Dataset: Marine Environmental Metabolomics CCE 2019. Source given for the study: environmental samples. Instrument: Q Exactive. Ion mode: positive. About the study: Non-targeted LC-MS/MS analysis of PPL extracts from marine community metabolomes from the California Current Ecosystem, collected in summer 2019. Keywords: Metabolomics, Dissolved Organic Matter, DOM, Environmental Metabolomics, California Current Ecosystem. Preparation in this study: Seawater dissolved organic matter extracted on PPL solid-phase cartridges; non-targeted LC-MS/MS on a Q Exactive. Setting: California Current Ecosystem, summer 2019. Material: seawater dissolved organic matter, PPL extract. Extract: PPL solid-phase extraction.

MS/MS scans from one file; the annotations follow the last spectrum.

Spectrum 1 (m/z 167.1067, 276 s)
strong (>30%): 84.9603 107.0859 [C8H11+ loss of C2H4O2] 121.1014 [C9H13+ loss of CH2O2] 149.0962 [C10H13O+ loss of H2O] 167.1066 [C10H15O2+ (precursor)]
medium (5-30%): 79.0549 [C6H7+ loss of C4H8O2] 93.0704 [C7H9+ loss of C3H6O2] 105.0703 [C8H9+ loss of C2H6O2] 109.0651 [C7H9O+ loss of C3H6O] 121.0651 [C8H9O+ loss of C2H6O]
Spectrum 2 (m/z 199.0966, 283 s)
strong (>30%): 93.0704 [C7H9+] 95.0861 [C7H11+] 97.0653 [C6H9O+] 111.0808 [C7H11O+ loss of C3H4O3] 121.0651 [C8H9O+ loss of C2H6O3] 125.0600 [C7H9O2+ loss of C3H6O2] 139.0754 [C8H11O2+ loss of C2H4O2] 149.0599 [C9H9O2+ loss of CH6O2] 167.0704 [C9H11O3+ loss of CH4O] 181.0860 [C10H13O3+ loss of H2O]
Spectrum 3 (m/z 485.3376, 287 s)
strong (>30%): 318.2430 [C20H32NO2+] 485.3377 [C29H45N2O4+ (precursor)]
medium (5-30%): 130.1592 [C8H20N+] 178.1229 [C11H16NO+]
weak (<5%): 93.0704 [C7H9+] 94.0656 [C6H8N+] 95.0496 [C6H7O+] 105.0705 [C8H9+] 121.1016 [C9H13+] 300.2314
Spectrum 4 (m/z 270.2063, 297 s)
strong (>30%): 270.2065 [C15H28NO3+ (precursor)]
medium (5-30%): 100.0762 [C5H10NO+] 138.1278 [C9H16N+] 210.1124 238.1073 252.1956 [C15H26NO2+ loss of H2O]
weak (<5%): 95.0861 [C7H11+] 178.0850 252.1228 253.1064
Spectrum 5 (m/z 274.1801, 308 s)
strong (>30%): 274.1793 [C17H24NO2+ (precursor)]
medium (5-30%): 116.0709 [C5H10NO2+] 146.0963 [C10H12N+] 214.1800
weak (<5%): 84.0449 [C4H6NO+] 102.0554 [C4H8NO2+] 132.0804 [C9H10N+] 133.0886 147.1043 [C10H13N+•] 162.0761
Spectrum 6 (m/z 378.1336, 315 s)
strong (>30%): 158.0601 [C10H8NO+] 378.1334 [C22H20NO5+ (precursor)]
medium (5-30%): 205.0497 [C11H9O4+] 220.0731 [C12H12O4+•] 330.0761 [C20H12NO4+ loss of C2H8O] 346.1057 348.0866 [C20H14NO5+ loss of C2H6] 360.1199
weak (<5%): 159.0680 363.1098
Spectrum 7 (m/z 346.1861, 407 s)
strong (>30%): 101.0602 [C5H9O2+] 115.0393 [C5H7O3+] 115.0757 [C6H11O2+] 168.1020 [C9H14NO2+] 200.1282 [C10H18NO3+] 251.1278 [C14H19O4+ loss of C2H9NO3] 269.1388 [C14H21O5+ loss of C2H7NO2] 279.1231 [C15H19O5+ loss of CH9NO2] 311.1495 [C16H23O6+ loss of H2O + NH3] 314.1619
Spectrum 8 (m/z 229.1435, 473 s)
strong (>30%): 133.1013 151.1118 [C10H15O+ loss of C2H6O3] 211.1329 [C12H19O3+ loss of H2O]
medium (5-30%): 97.0653 107.0859 [C8H11+] 109.1015 [C8H13+] 123.1171 [C9H15+] 161.0961 [C11H13O+ loss of CH8O3] 169.1223 [C10H17O2+ loss of C2H4O2] 229.1434 [C12H21O4+ (precursor)]
Spectrum 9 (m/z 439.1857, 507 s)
strong (>30%): 323.1391 [C19H19N2O3+] 365.1497 [C21H21N2O4+ loss of C3H6O2] 397.1759 [C22H25N2O5+ loss of C2H2O]
medium (5-30%): 305.1286 [C19H17N2O2+] 311.1375 [C15H21NO6+•] 337.1546 [C20H21N2O3+] 361.1555 [C22H21N2O3+ loss of C2H6O3] 407.1608 [C23H23N2O5+ loss of CH4O] 421.1759 [C24H25N2O5+ loss of H2O] 439.1864 [C24H27N2O6+ (precursor)]
Spectrum 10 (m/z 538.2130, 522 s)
strong (>30%): 105.0704 [C8H9+] 133.0650 [C9H9O+] 165.0912 [C10H13O2+]
medium (5-30%): 93.0704 [C7H9+] 109.0651 [C7H9O+] 119.0858 [C9H11+] 121.1016 [C9H13+] 123.0806 [C8H11O+] 132.0572 [C9H8O+•] 147.0806 [C10H11O+]
Spectrum 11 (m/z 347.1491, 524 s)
strong (>30%): 213.0912 [C14H13O2+] 273.1123 [C16H17O4+ loss of C3H6O2] 287.1281 [C17H19O4+ loss of C2H4O2]
medium (5-30%): 115.0393 [C5H7O3+] 185.0961 [C13H13O+] 227.1068 [C15H15O2+] 241.0860 [C15H13O3+] 255.1016 [C16H15O3+ loss of C3H8O3] 315.1229 [C18H19O5+ loss of CH4O] 347.1487 [C19H23O6+ (precursor)]
Spectrum 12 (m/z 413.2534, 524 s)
strong (>30%): 85.0290 [C4H5O2+] 175.1119 [C12H15O+] 221.1172 [C13H17O3+] 395.2438 [C22H35O6+ loss of H2O]
medium (5-30%): 83.0498 [C5H7O+] 133.1013 161.0962 [C11H13O+] 203.1068 [C13H15O2+] 219.0853 277.1799 [C17H25O3+]
Spectrum 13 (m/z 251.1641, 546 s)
strong (>30%): 107.0860 [C8H11+] 115.0757 133.1013 149.0961 [C10H13O+] 151.0754 [C9H11O2+] 159.0805 173.1326 [C13H17+ loss of C2H6O3] 191.1431 [C13H19O+ loss of C2H4O2] 219.1378 251.1639 [C15H23O3+ (precursor)]
Spectrum 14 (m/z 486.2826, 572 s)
strong (>30%): 486.2838 [C26H41NNaO6+ (precursor)]
medium (5-30%): 93.0703 [C7H9+] 95.0498 [C6H7O+] 105.0704 [C8H9+] 107.0861 [C8H11+] 109.0651 [C7H9O+] 119.0861 [C9H11+] 145.1012 149.0960 [C10H13O+] 437.1732
Spectrum 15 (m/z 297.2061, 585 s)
strong (>30%): 237.1848 [C15H25O2+ loss of C2H4O2] 279.1959 [C17H27O3+ loss of H2O]
medium (5-30%): 101.0601 [C5H9O2+] 105.0703 [C8H9+] 107.0859 [C8H11+] 129.0549 [C6H9O3+] 193.1587 [C13H21O+] 205.1223 219.1743 [C15H23O+ loss of C2H6O3] 233.1171
Spectrum 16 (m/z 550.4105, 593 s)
strong (>30%): 550.4142 [C32H56NO6+ (precursor)]
medium (5-30%): 93.0704 [C7H9+] 95.0497 [C6H7O+] 95.0860 [C7H11+] 107.0861 [C8H11+] 109.1015 [C8H13+] 119.0857 [C9H11+] 121.1014 [C9H13+] 145.1010 532.3991 [C32H54NO5+ loss of H2O]
Spectrum 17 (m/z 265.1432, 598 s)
strong (>30%): 191.1066 [C12H15O2+ loss of C3H6O2] 205.1589 233.1537
medium (5-30%): 95.0861 [C7H11+] 145.1012 173.1326 187.1482 [C14H19+ loss of CH2O4] 191.1431 [C13H19O+ loss of C2H2O3] 205.1224 233.1187
Spectrum 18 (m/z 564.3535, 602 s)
strong (>30%): 104.1074 [C5H14NO+] 135.0806 [C9H11O+] 180.1019 [C10H14NO2+] 236.1283 [C13H18NO3+] 528.3325 [C31H46NO6+ loss of 2 H2O]
medium (5-30%): 95.0860 [C7H11+] 107.0858 [C8H11+] 109.0653 [C7H9O+] 191.1068 [C12H15O2+] 275.2006 [C18H27O2+]
Spectrum 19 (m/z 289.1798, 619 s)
strong (>30%): 229.1590 271.1699 [C18H23O2+ loss of H2O] 289.1801 [C18H25O3+ (precursor)]
medium (5-30%): 107.0860 [C8H11+] 133.1012 145.1013 159.1169 [C12H15+] 215.1431 [C15H19O+ loss of C3H6O2] 257.1536 271.2060
Spectrum 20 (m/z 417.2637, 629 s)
strong (>30%): 95.0861 [C7H11+] 105.0705 [C8H9+] 107.0860 [C8H11+] 119.0858 [C9H11+] 133.1013 145.1015 157.1010 [C12H13+] 159.1167 [C12H15+] 399.2540 [C25H35O4+ loss of H2O] 417.2626 [C25H37O5+ (precursor)]
Spectrum 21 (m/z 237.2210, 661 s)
strong (>30%): 237.2215 [C16H29O+ (precursor)]
medium (5-30%): 81.0705 [C6H9+] 83.0498 [C5H7O+] 95.0860 [C7H11+] 107.0860 [C8H11+] 109.1015 [C8H13+] 121.1013 [C9H13+] 135.1170 [C10H15+]
weak (<5%): 97.0653 [C6H9O+] 111.0807 [C7H11O+]
Spectrum 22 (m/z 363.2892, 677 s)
strong (>30%): 331.2632 [C22H35O2+ loss of CH4O]
medium (5-30%): 95.0861 [C7H11+] 107.0860 [C8H11+] 119.0861 [C9H11+] 121.1017 [C9H13+] 133.1015 149.0237 149.0963 [C10H13O+] 175.1482 [C13H19+] 303.2686 [C21H35O+ loss of C2H4O2]

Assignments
1 (167.1067): The ion is C10H15O2+.
2 (199.0966): The ion is C10H15O4+.
3 (485.3376): The ion is C29H45N2O4+. Confidence 0.99.
4 (270.2063): The ion is C15H28NO3+.
5 (274.1801): The ion is C17H24NO2+. Confidence 0.94.
6 (378.1336): The ion is C22H20NO5+.
7 (346.1861): The ion is C16H28NO7+. Confidence 0.94.
8 (229.1435): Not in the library, but it fragments like 3-Butylidene-6,7-dihydroxy-4,5,6,7-tetrahydro-2-benzofuran-1(3H)-one (CCC=Cc1oc(O)c2c1CCC(O)C2O) offset by +4.0313 = +H4. Ion C12H21O4+, neutral C12H20O4. The link is tentative.
9 (439.1857): Ion C24H27N2O6+, likely [M+H]+ of C24H26N2O6; structure open. Confidence 0.90.
10 (538.2130): Ion C22H36NO14+, likely [M+NH4]+ of C22H32O14; structure open.
11 (347.1491): Ion formula probably C19H23O6+. Confidence 0.75.
12 (413.2534): Ion formula probably C22H37O7+. Confidence 0.80.
13 (251.1641): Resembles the [M+H-H2O]+ spectrum of Walleminone (C=C1CC(O)C(O)C(C)C(=O)CC2C1CC2(C)C, m/z 235.1693); the precursor differs by +O. That gives C15H23O3+. The scaffold is a hypothesis.
14 (486.2826): The ion is C26H41NNaO6+. This ion alone may not settle the call.
15 (297.2061): Ion formula probably C17H29O4+. Confidence 0.75.
16 (550.4105): The ion is C32H56NO6+. Confidence 1.00.
17 (265.1432): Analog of 3a-hydroxy-3,5a,9-trimethyl-2H,3H,3aH,4H,5H,5aH,6H,7H,8H,9bH-naphtho[1,2-b]furan-2-one (CC1=C2C3OC(=O)C(C)C3(O)CCC2(C)CCC1); mass difference +13.9793, +O -H2. So [M+H]+ of C15H20O4. The link is tentative.
18 (564.3535): The ion is C31H50NO8+. Confidence 0.98.
19 (289.1798): Level 3: related to the [M+H-H2O]+ ion of 7-hydroxy-1,4a-dimethyl-9-oxo-7-propan-2-yl-2,3,4,4b,5,6,10,10a-octahydrophenanthrene-1-carboxylic acid, CC(C)C1(O)C=C2C(=O)CC3C(C)(C(=O)O)CCCC3(C)C2CC1, with -C2H4 (-28.0313 Da). Ion formula C18H25O3+. The link is tentative.
20 (417.2637): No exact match. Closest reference: terpestacin, CC1=CCC2(C)C(=O)C(=O)C(=C(C)CO)C2CCC(C)C(O)CCC(C)=CCC1 ([M+H]+ 403.2843), shifted by +13.9793 (+O -H2). That gives C25H36O5 ([M+H]+). The scaffold is a hypothesis.
21 (237.2210): The ion is C16H29O+.
22 (363.2892): The ion is C23H39O3+.
